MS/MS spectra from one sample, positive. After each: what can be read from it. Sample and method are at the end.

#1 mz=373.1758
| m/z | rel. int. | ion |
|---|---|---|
| 371.1920 | 55 |  |
| 371.1778 | 63 |  |
| 371.1653 | 70 |  |
| 354.1473 | 68 |  |
| 309.1239 | 58 | C18H17N2O3+ (C2H8O2 lost) |
| 254.1589 | 119 |  |
| 253.1545 | 865 | C13H21N2O3+ |
| 243.1262 | 59 |  |
| 237.1298 | 101 |  |
| 236.1282 | 930 | C13H18NO3+ |
| 214.1101 | 167 | C13H14N2O+• |
| 212.1080 | 56 |  |
| 209.1267 | 211 | C11H17N2O2+ |
| 192.0997 | 358 | C11H14NO2+ |
| 165.0529 | 430 | C9H9O3+ |
| 157.1342 | 132 |  |
| 143.1154 | 104 |  |
| 137.0600 | 64 | C8H9O2+ |
| 123.0431 | 272 | C7H7O2+ |
| 122.0321 | 113 |  |
| 121.0283 | 999 | C7H5O2+ |
| 120.0836 | 91 |  |
-> C20H25N2O5+; most likely C20H24N2O5 as [M+H]+. No structure assigned. Confidence 0.94. Eluted at 3.8 min.
Candidates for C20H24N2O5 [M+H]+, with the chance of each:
- 0.14 O=C(CCc1ccc(O)c(O)c1)NCCCCNC(=O)c1ccc(O)cc1 (in silico)
- 0.04 O=C(CCc1ccc(O)c(O)c1)NCCCCNC(=O)c1ccccc1O (in silico)
- 0.82 something else

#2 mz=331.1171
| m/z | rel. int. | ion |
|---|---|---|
| 329.1364 | 58 |  |
| 314.1430 | 43 |  |
| 296.0991 | 67 |  |
| 295.0944 | 67 | C18H15O4+ (2 H2O lost) |
| 280.0739 | 63 |  |
| 257.0941 | 41 |  |
| 252.0751 | 47 |  |
| 225.0897 | 41 | C15H13O2+ |
| 210.0718 | 44 |  |
| 203.0820 | 51 |  |
| 189.0861 | 40 |  |
| 175.0742 | 45 | C11H11O2+ |
| 166.0811 | 42 |  |
| 165.0543 | 73 | C9H9O3+ |
| 161.0581 | 348 | C10H9O2+ |
| 159.0772 | 42 |  |
| 150.0631 | 108 |  |
| 149.0588 | 999 | C9H9O2+ |
| 133.0623 | 56 |  |
| 123.0432 | 234 | C7H7O2+ |
| 121.0643 | 131 | C8H9O+ |
| 121.0287 | 54 | C7H5O2+ |
-> C18H19O6+; most likely C18H18O6 as [M+H]+. No structure assigned. Class: Furanoid lignans. Confidence 0.92. Eluted at 4.0 min.
Candidates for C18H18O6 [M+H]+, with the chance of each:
- 0.13 3,4-bis[(3,4-dihydroxyphenyl)methyl]oxolan-2-one, O=C1OCC(Cc2ccc(O)c(O)c2)C1Cc1ccc(O)c(O)c1
- 0.06 O=C1OCC(Cc2cc(O)cc(O)c2)C1Cc1cc(O)cc(O)c1 (in silico)
- 0.81 something else

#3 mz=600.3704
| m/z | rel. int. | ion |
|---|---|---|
| 598.2343 | 149 |  |
| 511.3184 | 127 | C24H43N6O6+ (C3H7NO2 lost) |
| 483.3294 | 125 |  |
| 412.2637 | 173 |  |
| 398.2386 | 130 | C18H32N5O5+ |
| 384.2603 | 162 | C18H34N5O4+ |
| 370.2480 | 133 |  |
| 341.2174 | 191 |  |
| 327.1956 | 127 |  |
| 314.2281 | 132 | C13H28N7O2+ |
| 313.2183 | 406 | C10H29N6O5+ |
| 299.1708 | 298 | C13H23N4O4+ |
| 296.1997 | 124 | C20H26NO+ |
| 243.1516 | 153 |  |
| 242.1490 | 687 | C11H20N3O3+ |
| 239.1787 | 193 | C18H23+ |
| 228.1347 | 270 |  |
| 203.1387 | 209 | C9H19N2O3+ |
| 197.1288 | 142 | C10H17N2O2+ |
| 171.1126 | 999 | C8H15N2O2+ |
| 143.1184 | 714 | C7H15N2O+ |
| 139.0377 | 129 | C7H7O3+ |
-> C27H50N7O8+; most likely C27H49N7O8 as [M+H]+. No structure assigned. Confidence 0.94. Eluted at 4.1 min.

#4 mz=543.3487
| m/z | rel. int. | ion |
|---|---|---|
| 541.2062 | 71 |  |
| 445.1817 | 74 |  |
| 327.2385 | 145 | C16H31N4O3+ |
| 313.1787 | 87 |  |
| 298.1767 | 96 |  |
| 288.1927 | 103 |  |
| 269.0792 | 71 |  |
| 257.1695 | 106 |  |
| 256.1639 | 751 | C12H22N3O3+ |
| 197.1265 | 71 | C10H17N2O2+ |
| 189.1235 | 260 | C8H17N2O3+ |
| 186.1298 | 175 |  |
| 186.0905 | 86 | C12H12NO+ |
| 185.1279 | 999 | C9H17N2O2+ |
| 177.0993 | 73 |  |
| 171.1127 | 147 | C8H15N2O2+ |
| 158.1345 | 86 |  |
| 157.1333 | 402 | C8H17N2O+ |
| 157.0960 | 83 | C7H13N2O2+ |
| 143.1169 | 259 | C7H15N2O+ |
| 129.1014 | 118 | C6H13N2O+ |
| 107.0433 | 71 |  |
-> C25H47N6O7+; most likely C25H46N6O7 as [M+H]+. No structure assigned. Confidence 0.92. Eluted at 4.2 min.

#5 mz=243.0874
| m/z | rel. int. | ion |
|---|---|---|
| 243.0865 | 541 | C12H11N4O2+ (precursor) |
| 217.0796 | 72 |  |
| 216.0761 | 501 | C11H10N3O2+ (HCN lost) |
| 202.0964 | 43 |  |
| 200.0803 | 125 | C11H10N3O+ (HNCO lost) |
| 199.0692 | 160 |  |
| 198.0652 | 996 | C11H8N3O+ (CH3NO lost) |
| 197.0795 | 49 |  |
| 182.0716 | 32 | C11H8N3+ (CH3NO2 lost) |
| 174.1010 | 30 |  |
| 173.0885 | 130 |  |
| 172.0863 | 999 | C10H10N3+ (C2HNO2 lost) |
| 171.0718 | 35 |  |
| 170.0701 | 433 | C10H8N3+ (C2H3NO2 lost) |
| 157.0658 | 104 |  |
| 145.0751 | 240 | C9H9N2+ (C3H2N2O2 lost) |
| 143.0601 | 35 |  |
| 130.0639 | 143 | C9H8N+ |
| 128.0461 | 55 |  |
| 118.0642 | 84 | C8H8N+ |
| 116.0487 | 40 |  |
| 103.0534 | 65 | C8H7+ |
-> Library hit: lumichrome; C12H10N4O2; [M+H]+; Cc1cc2nc3nc(O)nc(O)c3nc2cc1C. Isomers are not excluded. Eluted at 4.3 min.

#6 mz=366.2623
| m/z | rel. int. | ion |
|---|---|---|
| 366.2628 | 999 | C21H36NO4+ (precursor) |
| 349.2567 | 115 |  |
| 348.2513 | 627 | C21H34NO3+ (H2O lost) |
| 331.2459 | 143 |  |
| 330.2425 | 598 | C21H32NO2+ (2 H2O lost) |
| 313.2319 | 68 |  |
| 312.2307 | 511 | C21H30NO+ (3 H2O lost) |
| 302.2445 | 148 | C20H32NO+ (CH2O2 + H2O lost) |
| 294.2193 | 87 | C21H28N+ (H8O4 lost) |
| 260.1987 | 104 | C17H26NO+ |
| 244.1895 | 128 | C13H26NO3+ |
| 228.1953 | 71 | C13H26NO2+ |
| 226.1785 | 67 | C13H24NO2+ |
| 205.0923 | 74 |  |
| 196.0946 | 57 | C10H14NO3+ |
| 166.0578 | 58 |  |
| 156.1378 | 56 | C9H18NO+ |
| 143.0826 | 125 |  |
| 133.0963 | 54 |  |
| 131.0824 | 79 |  |
| 105.0686 | 111 | C8H9+ |
| 91.0534 | 74 | C7H7+ |
-> C21H36NO4+; most likely C21H35NO4 as [M+H]+. No structure assigned. Confidence 0.82. Eluted at 4.3 min.

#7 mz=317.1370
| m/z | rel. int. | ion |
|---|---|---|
| 281.1149 | 247 | C18H17O3+ (2 H2O lost) |
| 263.1054 | 318 | C18H15O2+ (3 H2O lost) |
| 239.1068 | 304 | C16H15O2+ (C2H6O3 lost) |
| 223.0702 | 67 |  |
| 221.0926 | 137 |  |
| 211.1088 | 68 |  |
| 205.0850 | 203 | C12H13O3+ |
| 187.0748 | 390 | C12H11O2+ |
| 179.0698 | 486 | C10H11O3+ |
| 175.0760 | 84 |  |
| 161.0591 | 879 | C10H9O2+ |
| 159.0790 | 177 | C11H11O+ |
| 146.0671 | 96 |  |
| 145.0645 | 572 | C10H9O+ |
| 137.0593 | 175 | C8H9O2+ |
| 134.0677 | 95 |  |
| 133.0640 | 999 | C9H9O+ |
| 131.0872 | 104 |  |
| 131.0468 | 77 |  |
| 117.0697 | 70 | C9H9+ |
| 107.0483 | 716 | C7H7O+ |
| 105.0706 | 209 |  |
-> C18H21O5+; most likely C18H20O5 as [M+H]+. No structure assigned. Confidence 0.93. Eluted at 4.4 min.

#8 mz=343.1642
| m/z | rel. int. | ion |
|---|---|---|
| 343.1623 | 398 | C19H23N2O4+ (precursor) |
| 297.1555 | 82 |  |
| 297.1269 | 69 |  |
| 255.1038 | 61 |  |
| 254.1263 | 55 |  |
| 193.0684 | 56 |  |
| 192.0653 | 146 | C10H10NO3+ |
| 173.0688 | 64 | C10H9N2O+ |
| 166.0845 | 245 | C9H12NO2+ |
| 152.0725 | 61 |  |
| 147.0605 | 54 |  |
| 146.0585 | 999 | C9H8NO+ |
| 136.0787 | 59 |  |
| 131.0498 | 82 |  |
| 128.0489 | 259 | C9H6N+ |
| 123.0826 | 61 |  |
| 122.0901 | 58 |  |
| 121.0851 | 71 |  |
| 120.0809 | 568 | C8H10N+ |
| 103.0530 | 108 | C8H7+ |
| 97.0475 | 103 |  |
| 96.0437 | 551 | C5H6NO+ |
-> C19H23N2O4+; most likely C19H22N2O4 as [M+H]+. No structure assigned. Confidence 0.90. Eluted at 4.5 min.
Candidates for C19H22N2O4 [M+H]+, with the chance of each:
- 0.07 CC(C)C(C(=O)NC(Cc1ccccc1)C(=O)O)n1ccccc1=O
- 0.06 CC(C)(C)OC(=O)NC(Cc1ccccc1)C(=O)Oc1ccccn1
- 0.05 CCCC(C(=O)NC(Cc1ccccc1)C(=O)O)n1ccccc1=O
- 0.03 O=C(CCCCn1ccccc1=O)NC(Cc1ccccc1)C(=O)O
- 0.79 something else

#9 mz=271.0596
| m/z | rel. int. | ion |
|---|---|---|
| 271.0614 | 999 | C15H11O5+ (precursor) |
| 253.0474 | 202 | C15H9O4+ (H2O lost) |
| 225.0536 | 474 | C14H9O3+ (CH2O2 lost) |
| 215.0700 | 231 | C13H11O3+ (C2O2 lost) |
| 214.0975 | 86 |  |
| 201.0555 | 125 |  |
| 200.0492 | 92 |  |
| 197.0592 | 337 | C13H9O2+ (C2H2O3 lost) |
| 187.0747 | 97 | C12H11O2+ (C3O3 lost) |
| 183.0464 | 70 |  |
| 181.0630 | 86 | C13H9O+ (C2H2O4 lost) |
| 170.0633 | 69 |  |
| 169.0636 | 126 | C12H9O+ |
| 161.0216 | 72 | C9H5O3+ |
| 159.0767 | 100 |  |
| 153.0717 | 62 |  |
| 149.0934 | 68 |  |
| 141.0694 | 150 | C11H9+ |
| 137.0226 | 365 | C7H5O3+ |
| 135.0405 | 60 |  |
| 121.1020 | 65 |  |
| 107.0872 | 78 |  |
-> Formula C15H10O5, ion [M+H]+. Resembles 3',4',7-Trihydroxyisoflavone (O=c1c(-c2ccc(O)c(O)c2)coc2cc(O)ccc12) but not peak for peak; possibly an isomer. The isomer sulfuretin (O=C1C(=Cc2ccc(O)c(O)c2)Oc2cc(O)ccc21) fits about as well. Eluted at 4.5 min.

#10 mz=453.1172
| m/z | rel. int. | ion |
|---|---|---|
| 451.1870 | 95 |  |
| 408.1754 | 96 |  |
| 407.2159 | 100 |  |
| 332.1254 | 85 |  |
| 328.1405 | 86 |  |
| 310.1267 | 118 |  |
| 274.1061 | 98 |  |
| 272.1209 | 85 |  |
| 269.0852 | 161 |  |
| 257.0786 | 157 | C15H13O4+ |
| 237.0964 | 83 |  |
| 189.0578 | 84 |  |
| 181.1026 | 109 |  |
| 180.1028 | 163 |  |
| 156.0771 | 92 |  |
| 151.0365 | 115 |  |
| 148.0488 | 95 |  |
| 147.0424 | 236 | C9H7O2+ |
| 139.0385 | 999 | C7H7O3+ |
| 137.0607 | 99 |  |
| 135.0422 | 118 |  |
| 123.0421 | 130 |  |
-> Ion formula C24H21O9+; adduct and structure open. Another ion of the same compound would help confirm this. Confidence 0.97. Eluted at 4.5 min.

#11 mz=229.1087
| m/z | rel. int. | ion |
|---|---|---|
| 229.1081 | 409 | C12H13N4O+ (precursor) |
| 214.0831 | 21 |  |
| 212.0815 | 29 |  |
| 201.1124 | 143 | C11H13N4+ (CO lost) |
| 200.0810 | 22 |  |
| 187.1051 | 145 |  |
| 186.1025 | 999 | C11H12N3+ (HNCO lost) |
| 175.0860 | 49 | C10H11N2O+ (C2H2N2 lost) |
| 174.1024 | 66 | C10H12N3+ (C2HNO lost) |
| 173.0923 | 24 |  |
| 171.0782 | 174 | C10H9N3+• |
| 170.0716 | 29 |  |
| 160.0941 | 74 |  |
| 159.0912 | 523 | C10H11N2+ (C2H2N2O lost) |
| 158.0787 | 21 |  |
| 157.0750 | 150 | C10H9N2+ (C2H4N2O lost) |
| 147.0899 | 30 |  |
| 146.0838 | 26 |  |
| 144.0681 | 21 |  |
| 132.0799 | 42 | C9H10N+ (C3H3N3O lost) |
| 118.0653 | 43 | C8H8N+ |
| 116.0495 | 34 |  |
-> C12H13N4O+; most likely C12H12N4O as [M+H]+. No structure assigned. Confidence 0.93. Eluted at 4.8 min.

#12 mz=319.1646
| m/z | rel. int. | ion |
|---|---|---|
| 273.1560 | 50 |  |
| 259.1417 | 67 | C15H19N2O2+ (C2H4O2 lost) |
| 258.1098 | 57 | C15H16NO3+ (C2H7NO lost) |
| 231.1466 | 59 | C14H19N2O+ (C3H4O3 lost) |
| 195.0824 | 48 |  |
| 194.0802 | 455 | C10H12NO3+ |
| 190.0851 | 34 |  |
| 177.0696 | 34 |  |
| 176.0701 | 203 | C10H10NO2+ |
| 167.0896 | 44 |  |
| 166.0851 | 671 | C9H12NO2+ |
| 149.0798 | 158 |  |
| 148.0755 | 999 | C9H10NO+ |
| 138.0885 | 35 |  |
| 136.0723 | 88 |  |
| 135.0660 | 101 |  |
| 134.0595 | 245 | C8H8NO+ |
| 132.0821 | 40 |  |
| 124.0751 | 52 | C7H10NO+ |
| 120.0798 | 70 | C8H10N+ |
| 107.0699 | 57 |  |
| 106.0649 | 120 | C7H8N+ |
-> C17H23N2O4+; most likely C17H22N2O4 as [M+H]+. No structure assigned. Confidence 0.87. Eluted at 4.8 min.

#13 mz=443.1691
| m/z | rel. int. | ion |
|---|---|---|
| 443.1684 | 999 | C24H27O8+ (precursor) |
| 426.1619 | 101 |  |
| 425.1583 | 602 | C24H25O7+ (H2O lost) |
| 410.1370 | 32 |  |
| 407.1460 | 58 | C24H23O6+ (2 H2O lost) |
| 395.1431 | 80 |  |
| 394.1407 | 150 | C23H22O6+• |
| 393.1309 | 80 | C23H21O6+ (CH6O2 lost) |
| 385.1311 | 63 |  |
| 373.1212 | 43 |  |
| 372.1142 | 92 |  |
| 371.1111 | 497 | C20H19O7+ (C4H8O lost) |
| 365.1348 | 42 | C22H21O5+ (C2H6O3 lost) |
| 354.1032 | 33 |  |
| 353.1003 | 217 | C20H17O6+ (C4H10O2 lost) |
| 339.0793 | 34 |  |
| 336.0980 | 44 |  |
| 335.0909 | 102 |  |
| 321.0714 | 57 |  |
| 313.0718 | 56 |  |
| 300.0559 | 60 |  |
| 299.0538 | 145 | C16H11O6+ |
-> Ion formula C24H27O8+; adduct and structure open. Confidence 0.94. Eluted at 4.8 min.

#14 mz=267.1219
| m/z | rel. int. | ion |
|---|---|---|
| 209.1261 | 79 |  |
| 207.0999 | 184 | C12H15O3+ (C2H4O2 lost) |
| 203.1042 | 294 | C13H15O2+ (CH2O2 + H2O lost) |
| 193.0534 | 128 |  |
| 189.0906 | 233 | C12H13O2+ (C2H6O3 lost) |
| 185.0943 | 267 | C13H13O+ (CH6O4 lost) |
| 175.0760 | 87 |  |
| 166.0574 | 272 |  |
| 165.0541 | 999 | C9H9O3+ |
| 164.1009 | 81 |  |
| 163.0728 | 81 |  |
| 161.0942 | 86 | C11H13O+ |
| 153.0547 | 119 | C8H9O3+ |
| 151.0382 | 189 | C8H7O3+ |
| 149.0951 | 116 | C10H13O+ |
| 147.0429 | 214 | C9H7O2+ |
| 135.0440 | 91 | C8H7O2+ |
| 122.0688 | 74 |  |
| 121.0635 | 129 | C8H9O+ |
| 119.0480 | 84 | C8H7O+ |
| 107.0856 | 75 | C8H11+ |
| 105.0327 | 123 | C7H5O+ |
-> Ion formula C14H19O5+; adduct and structure open. Confidence 0.98. Eluted at 4.9 min.

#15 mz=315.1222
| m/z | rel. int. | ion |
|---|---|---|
| 279.1007 | 160 | C18H15O3+ (2 H2O lost) |
| 261.0878 | 119 |  |
| 257.0810 | 131 | C15H13O4+ (C3H6O lost) |
| 256.0690 | 428 |  |
| 251.1088 | 143 |  |
| 209.0945 | 112 | C15H13O+ |
| 205.0440 | 156 |  |
| 201.0963 | 142 |  |
| 175.0723 | 200 |  |
| 162.0674 | 140 | C10H10O2+• |
| 157.0653 | 159 |  |
| 149.0593 | 339 | C9H9O2+ |
| 145.0627 | 546 |  |
| 143.0850 | 158 | C11H11+ |
| 135.0419 | 142 |  |
| 133.0647 | 999 | C9H9O+ |
| 123.0430 | 346 | C7H7O2+ |
| 121.0694 | 113 |  |
| 119.0887 | 118 |  |
| 107.0492 | 272 | C7H7O+ |
| 105.0693 | 229 | C8H9+ |
| 103.0538 | 194 | C8H7+ |
-> C18H19O5+; most likely C18H18O5 as [M+H]+. No structure assigned. Confidence 0.91. Eluted at 4.9 min.
Candidates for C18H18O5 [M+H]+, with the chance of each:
- 0.24 5-Hydroxyenterolactone, O=C1OCC(Cc2cccc(O)c2)C1Cc1cc(O)cc(O)c1
- 0.14 6-Hydroxyenterolactone, O=C1OCC(Cc2cccc(O)c2)C1Cc1cc(O)ccc1O
- 0.06 2-Hydroxyenterolactone, O=C1OCC(Cc2cccc(O)c2)C1Cc1cccc(O)c1O
- 0.04 4-Hydroxyenterolactone, O=C1OCC(Cc2cccc(O)c2)C1Cc1ccc(O)c(O)c1
- 0.04 O=C1OCC(C(O)c2cccc(O)c2)C1Cc1cccc(O)c1
- 0.48 something else

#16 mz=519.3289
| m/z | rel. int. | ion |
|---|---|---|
| 455.3118 | 309 | C29H43O4+ (CH2O2 + H2O lost) |
| 437.3041 | 299 | C29H41O3+ (CH6O4 lost) |
| 409.3062 | 340 | C28H41O2+ |
| 391.2993 | 343 | C28H39O+ |
| 235.1306 | 271 | C14H19O3+ |
| 219.1733 | 268 | C15H23O+ |
| 202.1660 | 290 |  |
| 201.1628 | 904 | C15H21+ |
| 191.1419 | 752 | C13H19O+ |
| 189.1603 | 392 |  |
| 187.1465 | 999 | C14H19+ |
| 185.1330 | 383 |  |
| 175.1450 | 495 |  |
| 173.1313 | 420 | C13H17+ |
| 163.1479 | 334 | C12H19+ |
| 161.1292 | 245 |  |
| 147.1146 | 592 |  |
| 145.1000 | 252 | C11H13+ |
| 133.1009 | 294 | C10H13+ |
| 131.0844 | 254 | C10H11+ |
| 119.0850 | 418 | C9H11+ |
| 107.0839 | 381 | C8H11+ |
-> C30H47O7+ fits the precursor and fragments; [M+H]+ of C30H46O7. Structure not assigned. Eluted at 5.0 min.

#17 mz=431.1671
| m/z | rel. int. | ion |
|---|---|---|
| 415.1644 | 21 |  |
| 414.1590 | 66 |  |
| 413.1546 | 234 | C23H25O7+ (H2O lost) |
| 395.1440 | 83 |  |
| 359.1063 | 36 |  |
| 358.0960 | 59 |  |
| 357.0952 | 214 | C19H17O7+ (C4H10O lost) |
| 343.1055 | 53 |  |
| 342.1020 | 190 |  |
| 341.1001 | 999 | C19H17O6+ (C4H10O2 lost) |
| 340.0870 | 25 |  |
| 339.0832 | 99 |  |
| 323.0895 | 42 |  |
| 287.0473 | 26 |  |
| 286.0425 | 96 |  |
| 285.0381 | 465 | C15H9O6+ |
| 273.0378 | 21 |  |
| 257.0428 | 42 | C14H9O5+ |
| 180.0995 | 47 |  |
-> C23H27O8+; most likely C23H26O8 as [M+H]+. No structure assigned. Confidence 0.92. Eluted at 5.1 min.

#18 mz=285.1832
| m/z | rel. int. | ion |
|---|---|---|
| 285.1872 | 259 |  |
| 239.1789 | 999 | C18H23+ (CH2O2 lost) |
| 211.1435 | 436 |  |
| 203.1024 | 263 |  |
| 197.1314 | 444 | C15H17+ (C4H8O2 lost) |
| 191.1050 | 225 | C12H15O2+ (C7H10 lost) |
| 185.1301 | 239 |  |
| 183.1147 | 687 | C14H15+ |
| 171.1149 | 233 | C13H15+ |
| 169.0998 | 685 | C13H13+ |
| 161.0935 | 261 |  |
| 159.1142 | 550 |  |
| 157.0990 | 310 |  |
| 155.0850 | 433 | C12H11+ |
| 153.0694 | 225 | C12H9+ |
| 145.1013 | 762 | C11H13+ |
| 143.0839 | 438 | C11H11+ |
| 141.0678 | 342 |  |
| 133.1018 | 291 |  |
| 131.0848 | 365 | C10H11+ |
| 117.0688 | 320 | C9H9+ |
| 105.0693 | 330 | C8H9+ |
-> Ion formula C19H25O2+; adduct and structure open. Confidence 0.99. Eluted at 5.1 min.

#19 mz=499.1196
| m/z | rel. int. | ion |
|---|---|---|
| 481.1111 | 210 | C25H21O10+ (H2O lost) |
| 436.1092 | 160 |  |
| 435.1048 | 390 | C24H19O8+ (CH2O2 + H2O lost) |
| 417.0940 | 205 | C24H17O7+ (CH6O4 lost) |
| 391.1150 | 179 | C23H19O6+ |
| 389.0953 | 190 |  |
| 377.0984 | 343 | C22H17O6+ |
| 357.0740 | 159 | C22H13O5+ |
| 351.0861 | 260 | C20H15O6+ |
| 319.0383 | 98 |  |
| 311.0525 | 111 | C17H11O6+ |
| 287.0525 | 179 | C15H11O6+ |
| 285.0385 | 94 | C15H9O6+ |
| 281.0796 | 104 | C17H13O4+ |
| 277.0480 | 293 | C17H9O4+ |
| 259.0595 | 158 | C14H11O5+ |
| 249.0541 | 113 | C16H9O3+ |
| 225.0882 | 91 |  |
| 177.0540 | 95 | C10H9O3+ |
| 154.0219 | 128 |  |
| 153.0174 | 999 | C7H5O4+ |
| 137.0584 | 235 | C8H9O2+ |
-> C25H23O11+; most likely C25H22O11 as [M+H]+. No structure assigned. Confidence 0.94. Eluted at 5.2 min.
Candidates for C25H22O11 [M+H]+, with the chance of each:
- 0.25 Silyamandin, COc1cc(C2C(C(=O)O)C=C(C3Oc4cc(O)cc(O)c4C(=O)C3O)C3C(=O)OCC32)ccc1O
- 0.75 something else

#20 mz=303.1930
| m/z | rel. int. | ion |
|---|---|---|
| 285.1820 | 443 | C19H25O2+ (H2O lost) |
| 257.1885 | 906 | C18H25O+ (CH2O2 lost) |
| 240.1809 | 243 |  |
| 239.1767 | 791 | C18H23+ (CH2O2 + H2O lost) |
| 229.1920 | 377 |  |
| 227.1407 | 328 |  |
| 211.1481 | 297 | C16H19+ (C3H8O3 lost) |
| 199.1470 | 999 | C15H19+ |
| 197.1300 | 334 |  |
| 183.1155 | 583 | C14H15+ |
| 161.1312 | 253 | C12H17+ |
| 159.1156 | 850 | C12H15+ |
| 157.0990 | 624 |  |
| 147.1170 | 275 | C11H15+ |
| 145.0998 | 325 | C11H13+ |
| 143.0848 | 923 | C11H11+ |
| 133.1004 | 257 | C10H13+ |
| 131.0854 | 382 | C10H11+ |
| 129.0687 | 397 | C10H9+ |
| 117.0690 | 765 | C9H9+ |
| 107.0853 | 368 | C8H11+ |
| 105.0690 | 353 | C8H9+ |
-> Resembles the [M+H]+ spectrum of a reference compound (CC=C(C)C1C(C)=CC2C(O)CCC(C)C2C1=CC=CCC(=O)O, m/z 331.2268); the precursor differs by -C2H4. Ion C19H27O3+, neutral C19H26O3. Treat the relationship as a lead only. Eluted at 5.4 min.

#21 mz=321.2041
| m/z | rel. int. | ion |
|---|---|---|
| 285.1836 | 390 | C19H25O2+ (2 H2O lost) |
| 258.1915 | 197 |  |
| 257.1880 | 726 | C18H25O+ (CH2O2 + H2O lost) |
| 239.1777 | 999 | C18H23+ (CH6O4 lost) |
| 229.1925 | 415 | C17H25+ (C2H4O4 lost) |
| 227.1412 | 324 | C16H19O+ (C3H10O3 lost) |
| 209.1316 | 201 | C16H17+ |
| 199.1460 | 933 | C15H19+ |
| 197.1311 | 391 |  |
| 183.1152 | 366 |  |
| 161.1321 | 196 | C12H17+ |
| 159.1153 | 889 | C12H15+ |
| 157.0995 | 570 | C12H13+ |
| 155.0836 | 196 | C12H11+ |
| 145.1001 | 260 | C11H13+ |
| 143.0847 | 929 | C11H11+ |
| 141.0675 | 387 |  |
| 133.0988 | 270 |  |
| 131.0843 | 273 | C10H11+ |
| 129.0680 | 247 |  |
| 117.0687 | 717 | C9H9+ |
| 105.0683 | 251 | C8H9+ |
-> C19H29O4+; most likely C19H28O4 as [M+H]+. No structure assigned. Confidence 0.94. Eluted at 5.4 min.

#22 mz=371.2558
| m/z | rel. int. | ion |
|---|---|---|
| 356.2619 | 315 |  |
| 355.2635 | 999 |  |
| 337.2517 | 294 |  |
| 247.1679 | 280 | C16H23O2+ |
| 245.1526 | 208 | C16H21O2+ |
| 225.1639 | 204 | C17H21+ |
| 213.1614 | 392 | C16H21+ |
| 211.1458 | 409 | C16H19+ |
| 185.1317 | 312 | C14H17+ |
| 173.1316 | 276 | C13H17+ |
| 171.1137 | 221 |  |
| 161.1310 | 493 | C12H17+ |
| 159.1151 | 466 | C12H15+ |
| 157.0996 | 332 | C12H13+ |
| 147.1158 | 386 | C11H15+ |
| 145.0986 | 362 |  |
| 135.1174 | 335 |  |
| 133.0998 | 493 | C10H13+ |
| 131.0848 | 243 | C10H11+ |
| 121.1013 | 219 | C9H13+ |
| 119.0847 | 245 | C9H11+ |
| 105.0703 | 202 | C8H9+ |
-> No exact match. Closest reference: 6a,12a-Dihydroxylithocholic acid, CC(CCC(=O)O)C1CCC2C3CC(O)C4CC(O)CCC4(C)C3CC(O)C12C ([M+H-2H2O]+ 373.2737), shifted by -2.0157 (-H2). That gives C24H35O3+. The link is tentative. Eluted at 5.5 min.

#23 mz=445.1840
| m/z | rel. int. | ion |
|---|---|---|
| 428.1771 | 46 |  |
| 427.1731 | 155 | C24H27O7+ (H2O lost) |
| 410.1630 | 20 |  |
| 409.1613 | 73 | C24H25O6+ (2 H2O lost) |
| 372.1133 | 31 |  |
| 371.1108 | 148 | C20H19O7+ (C4H10O lost) |
| 357.1218 | 30 |  |
| 356.1202 | 233 |  |
| 355.1164 | 999 | C20H19O6+ (C4H10O2 lost) |
| 353.1003 | 65 |  |
| 337.1044 | 86 |  |
| 322.0816 | 21 |  |
| 299.0534 | 91 | C16H11O6+ |
| 285.0368 | 21 |  |
-> C24H29O8+; most likely C24H28O8 as [M+H]+. No structure assigned. Confidence 0.95. Eluted at 5.6 min.

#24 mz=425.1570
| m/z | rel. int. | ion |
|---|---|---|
| 425.1579 | 640 | C24H25O7+ (precursor) |
| 409.1604 | 75 |  |
| 408.1495 | 121 |  |
| 407.1470 | 333 | C24H23O6+ (H2O lost) |
| 389.1334 | 71 |  |
| 376.1254 | 70 |  |
| 375.1207 | 88 | C23H19O5+ (CH6O2 lost) |
| 374.1135 | 61 |  |
| 372.1129 | 157 |  |
| 371.1104 | 759 | C20H19O7+ (C4H6 lost) |
| 367.1131 | 65 | C21H19O6+ (C3H6O lost) |
| 361.1051 | 187 | C22H17O5+ (C2H8O2 lost) |
| 357.0935 | 96 | C19H17O7+ (C5H8 lost) |
| 354.1055 | 181 |  |
| 353.0999 | 999 | C20H17O6+ (C4H8O lost) |
| 339.0829 | 76 | C19H15O6+ (C5H10O lost) |
| 338.0782 | 82 |  |
| 335.0922 | 172 | C20H15O5+ (C4H10O2 lost) |
| 320.0642 | 59 |  |
| 311.0915 | 120 | C18H15O5+ |
| 301.0325 | 143 | C15H9O7+ |
| 299.0544 | 82 | C16H11O6+ |
-> Ion formula C24H25O7+; adduct and structure open. Confidence 0.95. Eluted at 6.0 min.

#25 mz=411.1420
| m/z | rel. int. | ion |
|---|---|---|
| 411.1425 | 167 | C23H23O7+ (precursor) |
| 397.1641 | 77 |  |
| 394.1357 | 50 |  |
| 393.1298 | 116 | C23H21O6+ (H2O lost) |
| 375.1185 | 29 |  |
| 357.0971 | 58 | C19H17O7+ (C4H6 lost) |
| 355.0796 | 27 |  |
| 351.0752 | 30 |  |
| 341.0993 | 739 | C19H17O6+ (C4H6O lost) |
| 340.0873 | 198 |  |
| 339.0852 | 999 | C19H15O6+ (C4H8O lost) |
| 335.0964 | 24 |  |
| 323.0886 | 45 | C19H15O5+ (C4H8O2 lost) |
| 322.0777 | 61 |  |
| 321.0765 | 234 | C19H13O5+ (C4H10O2 lost) |
| 286.0432 | 26 |  |
| 285.0378 | 351 | C15H9O6+ |
| 281.0405 | 51 |  |
| 257.0388 | 51 |  |
| 182.1165 | 49 |  |
| 154.1219 | 29 |  |
| 151.0399 | 25 |  |
-> Ion formula C23H23O7+; adduct and structure open. Confidence 0.98. Eluted at 6.2 min.

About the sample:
The study covers: Homo sapiens, Rattus norvegicus
Mass spectrometer: maXis
Preparation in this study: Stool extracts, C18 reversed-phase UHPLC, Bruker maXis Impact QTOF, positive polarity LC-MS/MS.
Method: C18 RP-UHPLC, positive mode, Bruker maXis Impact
Material: stool
Data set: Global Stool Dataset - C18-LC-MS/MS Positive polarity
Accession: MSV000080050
